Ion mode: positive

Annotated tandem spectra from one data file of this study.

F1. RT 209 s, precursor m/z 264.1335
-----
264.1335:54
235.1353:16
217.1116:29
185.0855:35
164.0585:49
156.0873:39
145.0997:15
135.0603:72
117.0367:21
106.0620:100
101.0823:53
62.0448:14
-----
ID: Unassigned.

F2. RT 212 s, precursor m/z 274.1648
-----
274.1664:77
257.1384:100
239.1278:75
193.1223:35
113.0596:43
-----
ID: Composition C13H24NO5+; not identified further.
Assigned peaks: 113.0596: C6H9O2+ | 193.1223: C12H17O2+ (CH7NO3 lost) | 239.1278: C13H19O4+ (H2O + NH3 lost) | 257.1384: C13H21O5+ (NH3 lost) | 274.1664: C13H24NO5+ precursor

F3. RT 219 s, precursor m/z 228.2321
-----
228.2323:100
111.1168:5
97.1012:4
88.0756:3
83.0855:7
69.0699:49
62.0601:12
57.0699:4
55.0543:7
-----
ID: Composition C14H30NO+; not identified further.
Assigned peaks: 55.0543: C4H7+ | 57.0699: C4H9+ | 62.0601: C2H8NO+ | 69.0699: C5H9+ | 83.0855: C6H11+ | 88.0756: C4H10NO+ | 97.1012: C7H13+ | 111.1168: C8H15+ | 228.2323: C14H30NO+ precursor

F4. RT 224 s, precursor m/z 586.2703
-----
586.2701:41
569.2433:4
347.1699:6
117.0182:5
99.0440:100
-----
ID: Tentative composition C24H44NO15+.
Assigned peaks: 99.0440: C5H7O2+ | 117.0182: C4H5O4+ | 347.1699: C16H27O8+ | 569.2433: C24H41O15+ (NH3 lost) | 586.2701: C24H44NO15+ precursor

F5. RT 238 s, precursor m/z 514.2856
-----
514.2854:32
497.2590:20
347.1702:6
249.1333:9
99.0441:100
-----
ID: Likely formula C22H40O12 ([M+NH4]+, ion C22H44NO12+).
Chance of each structure for C22H40O12 [M+NH4]+: 0.06 C=CC(=O)OCCOCCOCCOCCOCCOCCOCCOCCOCCC(=O)O | 0.05 O=C1CCOCCOCCOCCOCCOC(=O)CCOCCOCCOCCOCCO1 (in silico) | 0.89 none of these
Assigned peaks: 99.0441: C5H7O2+ | 249.1333: C11H21O6+ | 497.2590: C22H41O12+ (NH3 lost) | 514.2854: C22H44NO12+ precursor

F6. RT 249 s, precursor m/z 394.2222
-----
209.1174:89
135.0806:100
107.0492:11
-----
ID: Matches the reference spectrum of Bisphenol A bis(2,3-dihydroxypropyl) ether. Formula C21H28O6, ion [M+NH4]+, structure c1(OCC(O)CO)ccc(C(C)(C)c2ccc(OCC(O)CO)cc2)cc1.
Assigned peaks: 107.0492: C7H7O+ | 135.0806: C9H11O+ | 209.1174: C12H17O3+

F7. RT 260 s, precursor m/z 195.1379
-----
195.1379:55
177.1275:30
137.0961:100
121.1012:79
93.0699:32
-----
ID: Composition C12H19O2+; not identified further.
Assigned peaks: 93.0699: C7H9+ | 121.1012: C9H13+ (C3H6O2 lost) | 137.0961: C9H13O+ (C3H6O lost) | 177.1275: C12H17O+ (H2O lost) | 195.1379: C12H19O2+ precursor

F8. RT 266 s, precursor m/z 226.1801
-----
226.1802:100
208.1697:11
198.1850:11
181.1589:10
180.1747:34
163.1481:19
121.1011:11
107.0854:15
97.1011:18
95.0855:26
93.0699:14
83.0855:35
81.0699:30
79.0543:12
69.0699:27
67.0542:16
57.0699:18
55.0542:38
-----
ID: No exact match. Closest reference: FA 13:1;O2 ([M+H-H2O]+ 227.1642), shifted by -0.9840 (+HN -O). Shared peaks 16, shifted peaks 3. Ion formula C13H24NO2+. Probably O replaced by NH (such as acid to amide); the site is not known. The link is tentative.
Assigned peaks: 55.0542: C4H7+ | 57.0699: C4H9+ | 67.0542: C5H7+ | 69.0699: C5H9+ | 79.0543: C6H7+ | 81.0699: C6H9+ | 83.0855: C6H11+ | 93.0699: C7H9+ | 95.0855: C7H11+ | 97.1011: C7H13+ | 107.0854: C8H11+ | 121.1011: C9H13+ | 163.1481: C12H19+ (CH5NO2 lost) | 180.1747: C12H22N+ (CH2O2 lost) | 181.1589: C12H21O+ (CH3NO lost) | 226.1802: C13H24NO2+ precursor

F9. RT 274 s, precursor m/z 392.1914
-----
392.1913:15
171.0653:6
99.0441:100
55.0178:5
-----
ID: Likely formula C17H26O9 ([M+NH4]+, ion C17H30NO9+).
Chance of each structure for C17H26O9 [M+NH4]+: 0.17 C=CC(=O)OCCOCCOCCOCCOC(=O)CCOC(=O)C=C (in silico) | 0.83 none of these
Assigned peaks: 55.0178: C3H3O+ | 99.0441: C5H7O2+ | 171.0653: C8H11O4+ | 392.1913: C17H30NO9+ precursor

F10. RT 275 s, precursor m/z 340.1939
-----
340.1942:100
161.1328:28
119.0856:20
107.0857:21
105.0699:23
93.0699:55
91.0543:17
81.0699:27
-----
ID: Composition C18H30NO3S+; not identified further.
Assigned peaks: 81.0699: C6H9+ | 91.0543: C7H7+ | 93.0699: C7H9+ | 105.0699: C8H9+ | 107.0857: C8H11+ | 119.0856: C9H11+ | 161.1328: C12H17+ | 340.1942: C18H30NO3S+ precursor

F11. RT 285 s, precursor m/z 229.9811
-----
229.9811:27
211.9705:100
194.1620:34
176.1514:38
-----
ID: Likely formula C8H8BrNO2 ([M+H]+, ion C8H9BrNO2+).
Assigned peaks: 211.9705: C8H7BrNO+ (H2O lost) | 229.9811: C8H9BrNO2+ precursor

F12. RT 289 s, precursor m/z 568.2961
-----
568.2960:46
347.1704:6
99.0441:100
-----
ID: Likely formula C25H42O13 ([M+NH4]+, ion C25H46NO13+).
Assigned peaks: 99.0441: C5H7O2+ | 347.1704: C16H27O8+ | 568.2960: C25H46NO13+ precursor

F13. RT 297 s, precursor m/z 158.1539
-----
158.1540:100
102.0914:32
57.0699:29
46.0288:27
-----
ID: Likely formula C9H19NO ([M+H]+, ion C9H20NO+).
Assigned peaks: 46.0288: CH4NO+ | 57.0699: C4H9+ | 102.0914: C5H12NO+ (C4H8 lost) | 158.1540: C9H20NO+ precursor

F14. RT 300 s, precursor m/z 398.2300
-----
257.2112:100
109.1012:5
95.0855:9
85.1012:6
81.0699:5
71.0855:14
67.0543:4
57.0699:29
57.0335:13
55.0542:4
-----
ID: Level 3: LPE 12:0 | C17H36NO7P | [M+H]+. Branching and the place of the chain on the backbone are not determined.
Assigned peaks: 55.0542: C4H7+ | 57.0335: C3H5O+ | 57.0699: C4H9+ | 67.0543: C5H7+ | 71.0855: C5H11+ | 81.0699: C6H9+ | 85.1012: C6H13+ | 95.0855: C7H11+ | 109.1012: C8H13+ | 257.2112: C15H29O3+

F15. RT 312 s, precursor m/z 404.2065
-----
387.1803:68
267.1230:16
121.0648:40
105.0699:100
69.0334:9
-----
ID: Composition C22H30NO6+; not identified further.
Assigned peaks: 69.0334: C4H5O+ | 105.0699: C8H9+ | 121.0648: C8H9O+ | 267.1230: C14H19O5+ | 387.1803: C22H27O6+ (NH3 lost)

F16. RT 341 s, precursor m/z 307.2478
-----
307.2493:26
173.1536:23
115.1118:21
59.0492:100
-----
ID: Likely formula C16H34O5 ([M+H]+, ion C16H35O5+).
Chance of each structure for C16H34O5 [M+H]+: 0.30 CCCCOCC(C)OCC(C)OCC(C)OCC(C)O | 0.24 3-[3-[3-(3-butoxypropoxy)propoxy]propoxy]propan-1-ol, CCCCOCCCOCCCOCCCOCCCO | 0.05 2-[2-[2-(2-butoxypropoxy)propoxy]propoxy]propan-1-ol, CCCCOC(C)COC(C)COC(C)COC(C)CO | 0.41 none of these
Assigned peaks: 59.0492: C3H7O+ | 115.1118: C7H15O+ | 173.1536: C10H21O2+ | 307.2493: C16H35O5+ precursor

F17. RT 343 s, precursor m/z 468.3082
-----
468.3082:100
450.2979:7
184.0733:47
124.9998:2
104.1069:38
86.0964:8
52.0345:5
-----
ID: LPC 14:0, C22H46NO7P, [M+H]+; lysophosphatidylcholine by its class-specific fragments. Branching and the place of the chain on the backbone are not determined.
Assigned peaks: 86.0964: C5H12N+ | 104.1069: C5H14NO+ | 124.9998: C2H6O4P+ | 184.0733: C5H15NO4P+ | 450.2979: C22H45NO6P+ (H2O lost) | 468.3082: C22H47NO7P+ precursor

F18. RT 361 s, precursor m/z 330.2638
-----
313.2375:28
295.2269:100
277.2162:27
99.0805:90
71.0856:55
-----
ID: Composition C18H36NO4+; not identified further.
Assigned peaks: 71.0856: C5H11+ | 99.0805: C6H11O+ | 277.2162: C18H29O2+ (2 H2O + NH3 lost) | 295.2269: C18H31O3+ (H2O + NH3 lost) | 313.2375: C18H33O4+ (NH3 lost)

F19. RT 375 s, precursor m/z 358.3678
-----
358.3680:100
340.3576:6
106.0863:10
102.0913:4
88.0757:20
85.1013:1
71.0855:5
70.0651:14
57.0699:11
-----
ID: Composition C22H48NO2+; not identified further.
Assigned peaks: 57.0699: C4H9+ | 71.0855: C5H11+ | 85.1013: C6H13+ | 340.3576: C22H46NO+ (H2O lost) | 358.3680: C22H48NO2+ precursor

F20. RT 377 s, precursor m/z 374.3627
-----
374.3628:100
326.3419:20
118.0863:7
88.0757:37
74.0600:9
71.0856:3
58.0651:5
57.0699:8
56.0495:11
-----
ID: Composition C22H48NO3+; not identified further.
Assigned peaks: 56.0495: C3H6N+ | 57.0699: C4H9+ | 58.0651: C3H8N+ | 71.0856: C5H11+ | 74.0600: C3H8NO+ | 88.0757: C4H10NO+ | 118.0863: C5H12NO2+ | 326.3419: C21H44NO+ (CH4O2 lost) | 374.3628: C22H48NO3+ precursor

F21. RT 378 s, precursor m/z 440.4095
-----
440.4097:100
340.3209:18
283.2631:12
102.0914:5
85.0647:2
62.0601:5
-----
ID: Likely formula C27H53NO3 ([M+H]+, ion C27H54NO3+). Class: Fatty Acyls.
Chance of each structure for C27H53NO3 [M+H]+: 0.20 CCCCCCCCCCCCCCCC(=O)OCCN1C(C)(C)CC(O)CC1(C)C (in silico) | 0.80 none of these
Assigned peaks: 62.0601: C2H8NO+ | 85.0647: C5H9O+ | 102.0914: C5H12NO+ | 283.2631: C18H35O2+ | 340.3209: C21H42NO2+ | 440.4097: C27H54NO3+ precursor

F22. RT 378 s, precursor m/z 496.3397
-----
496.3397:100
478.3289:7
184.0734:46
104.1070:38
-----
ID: Composition C24H51NO7P+; not identified further.
Assigned peaks: 104.1070: C5H14NO+ | 184.0734: C5H15NO4P+ | 478.3289: C24H49NO6P+ (H2O lost) | 496.3397: C24H51NO7P+ precursor

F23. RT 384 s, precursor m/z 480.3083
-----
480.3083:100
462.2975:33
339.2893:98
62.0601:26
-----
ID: Likely formula C23H46NO7P ([M+H]+, ion C23H47NO7P+). Class: Glycerophospholipids.
Assigned peaks: 62.0601: C2H8NO+ | 339.2893: C21H39O3+ | 462.2975: C23H45NO6P+ (H2O lost) | 480.3083: C23H47NO7P+ precursor

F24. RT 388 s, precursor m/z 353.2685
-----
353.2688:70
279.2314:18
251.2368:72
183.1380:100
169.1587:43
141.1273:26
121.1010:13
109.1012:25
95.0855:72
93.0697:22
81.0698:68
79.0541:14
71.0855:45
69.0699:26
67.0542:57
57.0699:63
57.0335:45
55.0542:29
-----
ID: Composition C21H37O4+; not identified further.
Assigned peaks: 55.0542: C4H7+ | 57.0335: C3H5O+ | 57.0699: C4H9+ | 67.0542: C5H7+ | 69.0699: C5H9+ | 71.0855: C5H11+ | 79.0541: C6H7+ | 81.0698: C6H9+ | 93.0697: C7H9+ | 95.0855: C7H11+ | 109.1012: C8H13+ | 121.1010: C9H13+ | 141.1273: C9H17O+ | 169.1587: C11H21O+ | 183.1380: C11H19O2+ | 251.2368: C17H31O+ | 279.2314: C18H31O2+ (C3H6O2 lost) | 353.2688: C21H37O4+ precursor

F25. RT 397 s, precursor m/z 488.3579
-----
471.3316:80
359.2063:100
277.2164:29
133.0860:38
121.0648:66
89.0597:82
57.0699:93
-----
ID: Composition C26H50NO7+; not identified further. Class: Benzene and substituted derivatives.
Assigned peaks: 57.0699: C4H9+ | 121.0648: C8H9O+ | 359.2063: C18H31O7+ | 471.3316: C26H47O7+ (NH3 lost)

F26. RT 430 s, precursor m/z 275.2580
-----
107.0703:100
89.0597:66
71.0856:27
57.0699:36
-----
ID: Likely formula C16H34O3 ([M+H]+, ion C16H35O3+).
Chance of each structure for C16H34O3 [M+H]+: 0.48 2-(2-dodecoxyethoxy)ethanol, CCCCCCCCCCCCOCCOCCO | 0.52 none of these
Assigned peaks: 57.0699: C4H9+ | 71.0856: C5H11+ | 107.0703: C4H11O3+

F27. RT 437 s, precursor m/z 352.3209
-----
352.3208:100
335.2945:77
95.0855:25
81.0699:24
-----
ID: Composition C22H42NO2+; not identified further.
Assigned peaks: 81.0699: C6H9+ | 95.0855: C7H11+ | 335.2945: C22H39O2+ (NH3 lost) | 352.3208: C22H42NO2+ precursor

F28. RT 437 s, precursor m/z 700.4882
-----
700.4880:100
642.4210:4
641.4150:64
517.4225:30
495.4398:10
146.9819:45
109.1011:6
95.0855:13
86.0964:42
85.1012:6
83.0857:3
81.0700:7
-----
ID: Tentative: PC 28:0 (C36H72NO8P, [M+Na]+).
Assigned peaks: 86.0964: C5H12N+ | 146.9819: C2H5NaO4P+ | 517.4225: C31H58NaO4+ | 641.4150: C33H63NaO8P+ (C3H9N lost) | 700.4880: C36H72NNaO8P+ precursor

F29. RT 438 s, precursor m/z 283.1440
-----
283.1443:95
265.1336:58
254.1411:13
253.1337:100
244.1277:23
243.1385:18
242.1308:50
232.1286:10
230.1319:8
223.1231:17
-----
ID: Composition C17H19N2O2+; not identified further.
Assigned peaks: 223.1231: C15H15N2+ (C2H4O2 lost) | 242.1308: C16H18O2+• | 243.1385: C16H19O2+ (CN2 lost) | 253.1337: C16H17N2O+ (CH2O lost) | 254.1411: C16H18N2O+• | 265.1336: C17H17N2O+ (H2O lost) | 283.1443: C17H19N2O2+ precursor
